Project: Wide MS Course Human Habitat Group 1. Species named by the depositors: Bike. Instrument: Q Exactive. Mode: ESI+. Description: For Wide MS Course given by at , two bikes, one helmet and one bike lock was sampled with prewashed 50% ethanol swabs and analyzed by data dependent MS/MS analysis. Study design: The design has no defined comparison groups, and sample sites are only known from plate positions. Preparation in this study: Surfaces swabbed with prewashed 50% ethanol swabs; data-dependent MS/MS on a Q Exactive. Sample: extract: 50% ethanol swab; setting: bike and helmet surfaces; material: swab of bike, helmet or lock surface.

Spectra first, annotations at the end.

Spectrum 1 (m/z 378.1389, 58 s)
> 10 %: 85.0289 [C4H5O2+] / 123.0442 [C7H7O2+] / 140.0467 [C7H8O3+•] / 155.0701 [C8H11O3+] / 181.0493 [C9H9O4+] / 199.0600 [C9H11O5+] / 200.0632
≤ 10 %: 95.0496 [C6H7O+] / 145.0498 [C6H9O4+] / 156.0737 / 180.0864 [C6H14NO5+]
Spectrum 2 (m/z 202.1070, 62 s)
> 10 %: 81.0704 [C6H9+] / 83.0497 [C5H7O+] / 84.9602 / 97.0651 [C6H9O+] / 99.0445 [C5H7O2+] / 101.0600 [C5H9O2+] / 111.0443 [C6H7O2+ (loss of C3H9NO2)] / 125.0598 [C7H9O2+ (loss of C2H7NO2)] / 129.0548 [C6H9O3+ (loss of C3H7NO)] / 132.0808 / 139.0753 [C8H11O2+ (loss of CH5NO2)] / 167.0701 [C9H11O3+ (loss of H2O + NH3)] / 184.0965 [C9H14NO3+ (loss of H2O)] / 185.0810 [C9H13O4+ (loss of NH3)]
Spectrum 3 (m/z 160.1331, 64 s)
> 10 %: 76.0399 [C2H6NO2+ (loss of C6H12)] / 85.1017 [C6H13+ (loss of C2H5NO2)] / 113.9639 / 160.1331 [C8H18NO2+ precursor]
≤ 10 %: 88.0220 / 97.0651 [C6H9O+ (loss of C2H9NO)] / 114.0916 [C6H12NO+ (loss of C2H6O)] / 131.9743 / 137.9868
Spectrum 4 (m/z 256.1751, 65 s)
> 10 %: 89.0602 [C4H9O2+ (*CCOCCO)] / 133.0859 [C6H13O3+ (*CCOCCOCCO)] / 239.1486 [C10H23O6+ (loss of NH3)] / 240.1521
≤ 10 %: 134.0892 / 151.0963 [C6H15O4+ (*OCCOCCOCCO)] / 177.1120 [C8H17O4+ (*CCOCCOCCOCCO)] / 195.1221 [C8H19O5+ (*OCCOCCOCCOCCO)] / 216.0540
Spectrum 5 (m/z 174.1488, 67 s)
> 10 %: 85.1017 [C6H13+ (loss of C3H7NO2)] / 90.0554 [C3H8NO2+ (loss of C6H12)] / 97.0652 [C6H9O+ (loss of C3H11NO)] / 130.0499 / 139.0752 / 141.0908 / 151.0752 / 174.1509 [C9H20NO2+ precursor]
≤ 10 %: 87.0446 [C4H7O2+ (loss of C5H13N)] / 93.0704 [C7H9+ (loss of C2H11NO2)] / 111.0818 / 114.0554 / 114.0918 [C6H12NO+ (loss of C3H8O)] / 125.0024
Spectrum 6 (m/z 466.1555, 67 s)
> 10 %: 85.0296 / 87.0447 [C4H7O2+] / 97.0287 [C5H5O2+] / 114.0925 / 115.0391 [C5H7O3+] / 133.0495 [C5H9O4+] / 150.0775 / 155.0336 [C7H7O4+] / 265.1566
≤ 10 %: 91.9263 / 127.0397 [C6H7O3+] / 137.0247 / 137.0603 [C8H9O2+] / 343.8819
Spectrum 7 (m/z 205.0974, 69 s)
> 10 %: 144.0807 [C10H10N+ (loss of CH3NO2)] / 146.0599 [C9H8NO+ (loss of C2H5NO)] / 188.0704 [C11H10NO2+ (loss of NH3)] / 189.0740
≤ 10 %: 118.0652 [C8H8N+ (loss of C3H5NO2)] / 132.0807 [C9H10N+ (loss of C2H3NO2)] / 147.0634 / 159.0913 [C10H11N2+ (loss of CH2O2)]
Spectrum 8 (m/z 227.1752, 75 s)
> 10 %: 100.1123 [C6H14N+] / 209.1645 [C12H21N2O+ (loss of H2O)] / 227.1749 [C12H23N2O2+ precursor]
≤ 10 %: 83.0860 [C6H11+] / 101.1155 / 210.1679

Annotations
1 (378.1389): [M+NH4]+ of C15H20O10: Glucosyringic acid, COc1cc(C(=O)O)cc(OC)c1OC1OC(CO)C(O)C(O)C1O, or an isomer much like it.
Possible structures for C15H20O10 [M+NH4]+ (probability): 40% Glucosyringic acid, COc1cc(C(=O)O)cc(OC)c1OC1OC(CO)C(O)C(O)C1O; 12% Benzoic acid + 1O, 2MeO, O-Hex, COc1cc(C(=O)OC2OC(CO)C(O)C(O)C2O)cc(OC)c1O; 48% not listed
2 (202.1070): Composition C9H16NO4+; not identified further.
3 (160.1331): Composition C8H18NO2+; not identified further. Likely class: Carboxylic acids and derivatives.
4 (256.1751): pentaethylene glycol, OCCOCCOCCOCCOCCO; C10H22O6, [M+NH4]+. No standard was run.
Possible structures for C10H22O6 [M+NH4]+ (probability): 90% pentaethylene glycol, OCCOCCOCCOCCOCCO; 10% not listed
5 (174.1488): Likely formula C9H19NO2 ([M+H]+, ion C9H20NO2+).
6 (466.1555): Likely formula C18H24O13 ([M+NH4]+, ion C18H28NO13+).
Possible structures for C18H24O13 [M+NH4]+ (probability): 13% O=C(OC1OC(COC2OCC(O)(CO)C2O)C(O)C(O)C1O)c1ccc(O)c(O)c1; 4% O=C(O)c1ccc(O)c(OC2OC(COC3OCC(O)(CO)C3O)C(O)C(O)C2O)c1 (in silico); 4% O=C(O)c1ccc(OC2OC(COC3OCC(O)(CO)C3O)C(O)C(O)C2O)c(O)c1 (in silico); 79% not listed
7 (205.0974): [M+H]+ of Tryptophan (C11H12N2O2); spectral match. NC(Cc1c[nH]c2ccccc12)C(=O)O Alternative with the same formula: O=C(O)CNCc1c[nH]c2ccccc12.
8 (227.1752): Composition C12H23N2O2+; not identified further.
